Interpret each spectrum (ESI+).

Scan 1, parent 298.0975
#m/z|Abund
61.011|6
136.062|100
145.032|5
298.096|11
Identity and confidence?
C11H15N5O3S, seen as [M+H]+. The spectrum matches 5'-methylthioadenosine, CSCC1OC(n2cnc3c(N)ncnc32)C(O)C1O (MSI level 2). Regioisomers cannot be ruled out by MS2. Belongs to Nucleosides, nucleotides, and analogues > 5-deoxyribonucleosides. Retention time: 2.7 min. Energy setting: 30.
Annotated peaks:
61.011 C2H5S+
136.062 C5H6N5+ protonated adenine
145.032 C6H9O2S+
298.096 precursor

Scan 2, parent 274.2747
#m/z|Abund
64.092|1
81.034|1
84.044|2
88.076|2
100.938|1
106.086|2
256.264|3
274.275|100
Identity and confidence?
The ion is C16H36NO2+. Retention time: 2.7 min. Energy setting: 30.
Annotated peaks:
256.264 C16H34NO+ (loss of H2O)
274.275 precursor

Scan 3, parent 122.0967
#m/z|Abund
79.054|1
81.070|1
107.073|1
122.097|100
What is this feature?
The ion is C8H12N+. Retention time: 2.7 min. Energy setting: 30.
Annotated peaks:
79.054 C6H7+ (loss of C2H5N)
81.070 C6H9+ (loss of C2H3N)
107.073 C7H9N+•
122.097 precursor

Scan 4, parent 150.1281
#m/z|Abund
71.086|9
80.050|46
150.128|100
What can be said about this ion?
The ion is C10H16N+. Retention time: 2.7 min. Energy setting: 30.
Ranked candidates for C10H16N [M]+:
0.26 1-pentylpyridin-1-ium, CCCCC[n+]1ccccc1
0.13 1-(3-methylbutyl)pyridin-1-ium, CC(C)CC[n+]1ccccc1
0.12 1-(2-methylbutyl)pyridin-1-ium, CCC(C)C[n+]1ccccc1
0.49 none of these
Annotated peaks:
71.086 C5H11+ (loss of C5H5N)
80.050 C5H6N+ (loss of C5H10)
150.128 precursor

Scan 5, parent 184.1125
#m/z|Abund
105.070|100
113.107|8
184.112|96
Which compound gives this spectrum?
Likely formula C13H14N ([M]+, ion C13H14N+). Retention time: 2.7 min. Energy setting: 30.
Ranked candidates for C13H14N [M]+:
0.18 1-[(3-methylphenyl)methyl]pyridin-1-ium, Cc1cccc(C[n+]2ccccc2)c1
0.14 1-(2-phenylethyl)pyridin-1-ium, c1ccc(CC[n+]2ccccc2)cc1
0.08 1-[(2-methylphenyl)methyl]pyridin-1-ium, Cc1ccccc1C[n+]1ccccc1
0.60 none of these
Annotated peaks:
105.070 C8H9+ (loss of C5H5N)
184.112 precursor

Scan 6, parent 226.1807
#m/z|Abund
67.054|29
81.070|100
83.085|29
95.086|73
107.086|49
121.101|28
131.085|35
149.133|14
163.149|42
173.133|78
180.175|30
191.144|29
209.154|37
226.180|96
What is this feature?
The ion is C13H24NO2+. Retention time: 2.7 min. Energy setting: 30.
Annotated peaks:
67.054 C5H7+
81.070 C6H9+
83.085 C6H11+
95.086 C7H11+
107.086 C8H11+
121.101 C9H13+
131.085 C10H11+ (loss of C3H13NO2)
149.133 C11H17+ (loss of C2H7NO2)
163.149 C12H19+ (loss of CH5NO2)
173.133 C13H17+ (loss of 2 H2O + NH3)
180.175 C12H22N+ (loss of CH2O2)
191.144 C13H19O+ (loss of H2O + NH3)
209.154 C13H21O2+ (loss of NH3)
226.180 precursor

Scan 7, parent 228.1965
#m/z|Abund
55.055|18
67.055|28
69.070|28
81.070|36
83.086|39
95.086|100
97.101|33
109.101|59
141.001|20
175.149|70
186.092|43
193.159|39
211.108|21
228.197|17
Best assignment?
The ion is C13H26NO2+. Retention time: 2.7 min. Energy setting: 30.
Annotated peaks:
55.055 C4H7+
67.055 C5H7+
69.070 C5H9+
81.070 C6H9+
83.086 C6H11+
95.086 C7H11+
97.101 C7H13+
109.101 C8H13+
175.149 C13H19+ (loss of 2 H2O + NH3)
193.159 C13H21O+ (loss of H2O + NH3)
228.197 precursor

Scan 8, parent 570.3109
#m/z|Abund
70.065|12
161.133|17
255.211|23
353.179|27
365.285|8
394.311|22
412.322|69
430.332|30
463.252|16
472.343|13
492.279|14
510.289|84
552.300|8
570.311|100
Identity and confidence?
Likely formula C29H47NO8S ([M+H]+, ion C29H48NO8S+). Class: Steroids and steroid derivatives. Retention time: 2.7 min. Energy setting: 30.
Annotated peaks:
70.065 C4H8N+
161.133 C12H17+
255.211 C19H27+
353.179 C19H29O4S+
365.285 C26H37O+
394.311 C27H40NO+
412.322 C27H42NO2+
430.332 C27H44NO3+
463.252 C26H39O5S+
472.343 C29H46NO4+ (loss of H2O4S)
492.279 C27H42NO5S+ (loss of C2H6O3)
510.289 C27H44NO6S+ (loss of C2H4O2)
552.300 C29H46NO7S+ (loss of H2O)
570.311 precursor

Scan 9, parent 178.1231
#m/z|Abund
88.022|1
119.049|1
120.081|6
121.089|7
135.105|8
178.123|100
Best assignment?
The ion is C11H16NO+. Retention time: 2.7 min. Energy setting: 30.
Ranked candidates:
0.36 dimethyl-(2-oxopropyl)-phenylazanium, CC(=O)C[N+](C)(C)c1ccccc1 as [M]+
0.15 (4-acetylphenyl)-trimethylazanium, CC(=O)c1ccc([N+](C)(C)C)cc1 as [M]+
0.05 (3-acetylphenyl)-trimethylazanium, CC(=O)c1cccc([N+](C)(C)C)c1 as [M]+
0.03 CC(=O)c1c(C)c(C)n2c1CCC2 as [M+H]+
0.41 none of these
Annotated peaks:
119.049 C8H7O+ (loss of C3H9N)
120.081 C8H10N+ (loss of C3H6O)
121.089 C8H11N+•
135.105 C9H13N+•
178.123 precursor

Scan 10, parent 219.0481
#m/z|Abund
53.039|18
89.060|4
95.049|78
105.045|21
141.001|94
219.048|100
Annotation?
Likely formula C12H10O2S ([M+H]+, ion C12H11O2S+). Class: Benzene and substituted derivatives. Retention time: 2.7 min. Energy setting: 30.
Ranked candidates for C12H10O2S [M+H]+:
0.45 Diphenylsulfone, O=S(=O)(c1ccccc1)c1ccccc1
0.55 none of these
Annotated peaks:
53.039 C4H5+
95.049 C6H7O+
141.001 C6H5O2S+ (loss of C6H6)
219.048 precursor

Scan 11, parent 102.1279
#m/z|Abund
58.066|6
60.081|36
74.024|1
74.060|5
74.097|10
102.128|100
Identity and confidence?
The ion is C6H16N+. Class: Organonitrogen compounds. Retention time: 2.7 min. Energy setting: 30.
Annotated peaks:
58.066 C3H8N+ (loss of C3H8)
60.081 C3H10N+ (loss of C3H6)
74.097 C4H12N+ (loss of C2H4)
102.128 precursor

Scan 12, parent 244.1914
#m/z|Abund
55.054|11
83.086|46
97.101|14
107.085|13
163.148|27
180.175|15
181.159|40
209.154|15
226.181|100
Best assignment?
The ion is C13H26NO3+. Class: Fatty Acyls. Retention time: 2.7 min. Energy setting: 30.
Annotated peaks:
55.054 C4H7+
83.086 C6H11+
97.101 C7H13+
107.085 C8H11+
163.148 C12H19+ (loss of CH7NO3)
180.175 C12H22N+ (loss of CH2O2 + H2O)
181.159 C12H21O+ (loss of CH5NO2)
209.154 C13H21O2+ (loss of H2O + NH3)
226.181 C13H24NO2+ (loss of H2O)

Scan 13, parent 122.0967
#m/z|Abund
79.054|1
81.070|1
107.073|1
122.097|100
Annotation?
The ion is C8H12N+. Retention time: 2.7 min. Energy setting: 30.
Annotated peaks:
79.054 C6H7+ (loss of C2H5N)
81.070 C6H9+ (loss of C2H3N)
107.073 C7H9N+•
122.097 precursor

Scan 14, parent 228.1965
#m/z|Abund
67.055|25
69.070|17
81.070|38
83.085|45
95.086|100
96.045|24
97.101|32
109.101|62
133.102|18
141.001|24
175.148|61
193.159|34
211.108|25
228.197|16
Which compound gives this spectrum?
The ion is C13H26NO2+. Class: Fatty Acyls. Retention time: 2.8 min. Energy setting: 30.
Annotated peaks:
67.055 C5H7+
69.070 C5H9+
81.070 C6H9+
83.085 C6H11+
95.086 C7H11+
96.045 C5H6NO+
97.101 C7H13+
109.101 C8H13+
133.102 C10H13+ (loss of C3H13NO2)
175.148 C13H19+ (loss of 2 H2O + NH3)
193.159 C13H21O+ (loss of H2O + NH3)
228.197 precursor

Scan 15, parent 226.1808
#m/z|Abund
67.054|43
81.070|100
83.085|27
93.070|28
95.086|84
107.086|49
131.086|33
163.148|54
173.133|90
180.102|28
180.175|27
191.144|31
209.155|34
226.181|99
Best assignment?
The ion is C13H24NO2+. Retention time: 2.8 min. Energy setting: 30.
Annotated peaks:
67.054 C5H7+
81.070 C6H9+
83.085 C6H11+
93.070 C7H9+
95.086 C7H11+
107.086 C8H11+
131.086 C10H11+ (loss of C3H13NO2)
163.148 C12H19+ (loss of CH5NO2)
173.133 C13H17+ (loss of 2 H2O + NH3)
180.175 C12H22N+ (loss of CH2O2)
191.144 C13H19O+ (loss of H2O + NH3)
209.155 C13H21O2+ (loss of NH3)
226.181 precursor

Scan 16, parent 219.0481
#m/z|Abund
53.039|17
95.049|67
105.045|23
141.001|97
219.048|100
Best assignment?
Likely formula C12H10O2S ([M+H]+, ion C12H11O2S+). Class: Benzene and substituted derivatives. Retention time: 2.8 min. Energy setting: 30.
Ranked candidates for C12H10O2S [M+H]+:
0.45 Diphenylsulfone, O=S(=O)(c1ccccc1)c1ccccc1
0.55 none of these
Annotated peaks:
53.039 C4H5+
95.049 C6H7O+
141.001 C6H5O2S+ (loss of C6H6)
219.048 precursor

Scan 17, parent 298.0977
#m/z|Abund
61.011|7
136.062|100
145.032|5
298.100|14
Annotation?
[M+H]+, C11H15N5O3S, CSCC1OC(n2cnc3c(N)ncnc32)C(O)C1O, 5'-methylthioadenosine [level 2]. Class: 5-deoxyribonucleosides. Retention time: 2.8 min. Energy setting: 30.
Annotated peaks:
61.011 C2H5S+
136.062 C5H6N5+ protonated adenine
145.032 C6H9O2S+
298.100 precursor

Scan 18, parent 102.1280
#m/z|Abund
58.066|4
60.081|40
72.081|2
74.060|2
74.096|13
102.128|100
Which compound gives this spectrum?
The ion is C6H16N+. Class: Organonitrogen compounds. Retention time: 2.8 min. Energy setting: 30.
Annotated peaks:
58.066 C3H8N+ (loss of C3H8)
60.081 C3H10N+ (loss of C3H6)
72.081 C4H10N+ (loss of C2H6)
74.096 C4H12N+ (loss of C2H4)
102.128 precursor

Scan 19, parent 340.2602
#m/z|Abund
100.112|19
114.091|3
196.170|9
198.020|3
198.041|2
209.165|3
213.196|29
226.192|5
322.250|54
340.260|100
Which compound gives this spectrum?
Likely formula C18H33N3O3 ([M+H]+, ion C18H34N3O3+). Retention time: 2.8 min. Energy setting: 30.
Ranked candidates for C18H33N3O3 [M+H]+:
0.17 O=C1CCCCCNC(=O)CCCCC(=O)NCCCCCCN1 (in silico)
0.12 O=C1CCCCCNC(=O)CCCCCNC(=O)CCCCCN1
0.71 none of these
Annotated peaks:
100.112 C6H14N+
114.091 C6H12NO+
196.170 C12H22NO+
209.165 C12H21N2O+
213.196 C12H25N2O+
226.192 C12H24N3O+
322.250 C18H32N3O2+ (loss of H2O)
340.260 precursor

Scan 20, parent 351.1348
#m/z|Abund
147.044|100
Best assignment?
Likely formula C20H18N2O4 ([M+H]+, ion C20H19N2O4+). Retention time: 2.8 min. Energy setting: 30.
Ranked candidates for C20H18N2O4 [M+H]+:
0.38 O=C(C=Cc1ccc(O)cc1)NC(Cc1c[nH]c2ccccc12)C(=O)O
0.62 none of these
Annotated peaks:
147.044 C9H7O2+

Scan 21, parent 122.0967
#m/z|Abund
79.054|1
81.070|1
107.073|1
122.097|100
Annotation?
The ion is C8H12N+. Retention time: 2.8 min. Energy setting: 30.
Annotated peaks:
79.054 C6H7+ (loss of C2H5N)
81.070 C6H9+ (loss of C2H3N)
107.073 C7H9N+•
122.097 precursor

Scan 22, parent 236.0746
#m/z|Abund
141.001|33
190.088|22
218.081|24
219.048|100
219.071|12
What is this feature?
The ion is C12H14NO2S+. Retention time: 2.8 min. Energy setting: 30.
Annotated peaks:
141.001 C6H5O2S+ (loss of C6H9N)
190.088 C11H12NO2+ (loss of CH2S)
219.048 C12H11O2S+ (loss of NH3)
219.071 C12H13NOS+•

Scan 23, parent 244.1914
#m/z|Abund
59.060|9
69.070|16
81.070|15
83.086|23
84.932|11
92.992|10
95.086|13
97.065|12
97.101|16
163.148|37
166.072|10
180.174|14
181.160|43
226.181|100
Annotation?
Likely formula C13H25NO3 ([M+H]+, ion C13H26NO3+). Class: Fatty Acyls. Retention time: 2.8 min. Energy setting: 30.
Ranked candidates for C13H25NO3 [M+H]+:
0.16 12-formamidododecanoic acid, O=CNCCCCCCCCCCCC(=O)O
0.09 N-Undecanoylglycine, CCCCCCCCCCC(=O)NCC(=O)O
0.03 13-amino-13-oxotridecanoic acid, NC(=O)CCCCCCCCCCCC(=O)O (in silico)
0.72 none of these
Annotated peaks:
69.070 C5H9+
81.070 C6H9+
83.086 C6H11+
95.086 C7H11+
97.065 C6H9O+
97.101 C7H13+
163.148 C12H19+ (loss of CH7NO3)
180.174 C12H22N+ (loss of CH2O2 + H2O)
181.160 C12H21O+ (loss of CH5NO2)
226.181 C13H24NO2+ (loss of H2O)

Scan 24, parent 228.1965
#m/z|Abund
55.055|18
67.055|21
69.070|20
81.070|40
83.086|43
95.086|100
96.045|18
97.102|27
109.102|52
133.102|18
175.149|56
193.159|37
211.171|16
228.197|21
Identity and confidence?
The ion is C13H26NO2+. Retention time: 2.8 min. Energy setting: 30.
Annotated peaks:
55.055 C4H7+
67.055 C5H7+
69.070 C5H9+
81.070 C6H9+
83.086 C6H11+
95.086 C7H11+
96.045 C5H6NO+
97.102 C7H13+
109.102 C8H13+
133.102 C10H13+ (loss of C3H13NO2)
175.149 C13H19+ (loss of 2 H2O + NH3)
193.159 C13H21O+ (loss of H2O + NH3)
211.171 C13H23O2+ (loss of NH3)
228.197 precursor

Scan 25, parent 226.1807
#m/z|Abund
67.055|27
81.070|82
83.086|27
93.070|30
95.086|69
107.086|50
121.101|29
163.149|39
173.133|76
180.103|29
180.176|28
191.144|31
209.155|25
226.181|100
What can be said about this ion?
The ion is C13H24NO2+. Retention time: 2.8 min. Energy setting: 30.
Annotated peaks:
67.055 C5H7+
81.070 C6H9+
83.086 C6H11+
93.070 C7H9+
95.086 C7H11+
107.086 C8H11+
121.101 C9H13+
163.149 C12H19+ (loss of CH5NO2)
173.133 C13H17+ (loss of 2 H2O + NH3)
180.176 C12H22N+ (loss of CH2O2)
191.144 C13H19O+ (loss of H2O + NH3)
209.155 C13H21O2+ (loss of NH3)
226.181 precursor

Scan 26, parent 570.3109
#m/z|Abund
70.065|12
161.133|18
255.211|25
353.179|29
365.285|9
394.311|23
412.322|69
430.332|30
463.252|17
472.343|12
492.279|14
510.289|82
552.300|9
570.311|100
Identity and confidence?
Likely formula C29H47NO8S ([M+H]+, ion C29H48NO8S+). Class: Steroids and steroid derivatives. Retention time: 2.8 min. Energy setting: 30.
Annotated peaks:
70.065 C4H8N+
161.133 C12H17+
255.211 C19H27+
353.179 C19H29O4S+
365.285 C26H37O+
394.311 C27H40NO+
412.322 C27H42NO2+
430.332 C27H44NO3+
463.252 C26H39O5S+
472.343 C29H46NO4+ (loss of H2O4S)
492.279 C27H42NO5S+ (loss of C2H6O3)
510.289 C27H44NO6S+ (loss of C2H4O2)
552.300 C29H46NO7S+ (loss of H2O)
570.311 precursor

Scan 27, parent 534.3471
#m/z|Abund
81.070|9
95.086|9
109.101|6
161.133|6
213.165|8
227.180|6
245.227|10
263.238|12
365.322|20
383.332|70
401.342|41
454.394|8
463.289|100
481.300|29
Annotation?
Likely formula C27H48O7S ([M+NH4]+, ion C27H52NO7S+). Class: Steroids and steroid derivatives. Retention time: 2.8 min. Energy setting: 30.
Ranked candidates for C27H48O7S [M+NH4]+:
0.13 CC(CCCC(C)C1CCC2C3C(O)CC4CC(O)CCC4(C)C3CC(O)C12C)COS(=O)(=O)O (in silico)
0.87 none of these
Annotated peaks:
81.070 C6H9+
95.086 C7H11+
109.101 C8H13+
161.133 C12H17+
213.165 C16H21+
227.180 C17H23+
245.227 C18H29+
263.238 C18H31O+
463.289 C27H43O4S+ (loss of H9NO3)
481.300 C27H45O5S+ (loss of 2 H2O + NH3)

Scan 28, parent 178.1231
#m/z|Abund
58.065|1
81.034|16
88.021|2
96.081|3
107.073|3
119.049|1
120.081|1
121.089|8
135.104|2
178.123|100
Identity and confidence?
The ion is C11H16NO+. Retention time: 2.8 min. Energy setting: 30.
Annotated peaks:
58.065 C3H8N+
81.034 C5H5O+ (loss of C6H11N)
96.081 C6H10N+ (loss of C5H6O)
107.073 C7H9N+•
119.049 C8H7O+ (loss of C3H9N)
120.081 C8H10N+ (loss of C3H6O)
121.089 C8H11N+•
135.104 C9H13N+•
178.123 precursor

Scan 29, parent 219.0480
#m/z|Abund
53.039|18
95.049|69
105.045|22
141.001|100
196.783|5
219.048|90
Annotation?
Likely formula C12H10O2S ([M+H]+, ion C12H11O2S+). Class: Benzene and substituted derivatives. Retention time: 2.8 min. Energy setting: 30.
Ranked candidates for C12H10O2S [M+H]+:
0.45 Diphenylsulfone, O=S(=O)(c1ccccc1)c1ccccc1
0.55 none of these
Annotated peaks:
53.039 C4H5+
95.049 C6H7O+
141.001 C6H5O2S+ (loss of C6H6)
219.048 precursor

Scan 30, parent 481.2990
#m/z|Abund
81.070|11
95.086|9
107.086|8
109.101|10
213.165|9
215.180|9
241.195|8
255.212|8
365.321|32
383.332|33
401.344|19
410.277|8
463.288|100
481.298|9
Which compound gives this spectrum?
Likely formula C27H48O7S ([M+H-2H2O]+, ion C27H45O5S+). Class: Steroids and steroid derivatives. Retention time: 2.8 min. Energy setting: 30.
Ranked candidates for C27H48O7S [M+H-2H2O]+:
0.10 CC(CCCC(C)C1CCC2C3C(O)CC4CC(O)CCC4(C)C3CC(O)C12C)COS(=O)(=O)O (in silico)
0.90 none of these
Annotated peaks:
81.070 C6H9+
95.086 C7H11+
107.086 C8H11+
109.101 C8H13+
213.165 C16H21+
215.180 C16H23+
241.195 C18H25+
255.212 C19H27+
383.332 C27H43O+ (loss of H2O4S)
401.344 C27H45O2+ (loss of SO3)
463.288 C27H43O4S+ (loss of H2O)
481.298 precursor

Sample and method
Species: Homo sapiens
Mass spectrometer: Thermo Q Exactive Plus Orbitrap
Material: jejunum lumen supernatant
Time: time point 10
Method: HILIC, positive mode
Sample metadata: factor: Time point 10
Dataset: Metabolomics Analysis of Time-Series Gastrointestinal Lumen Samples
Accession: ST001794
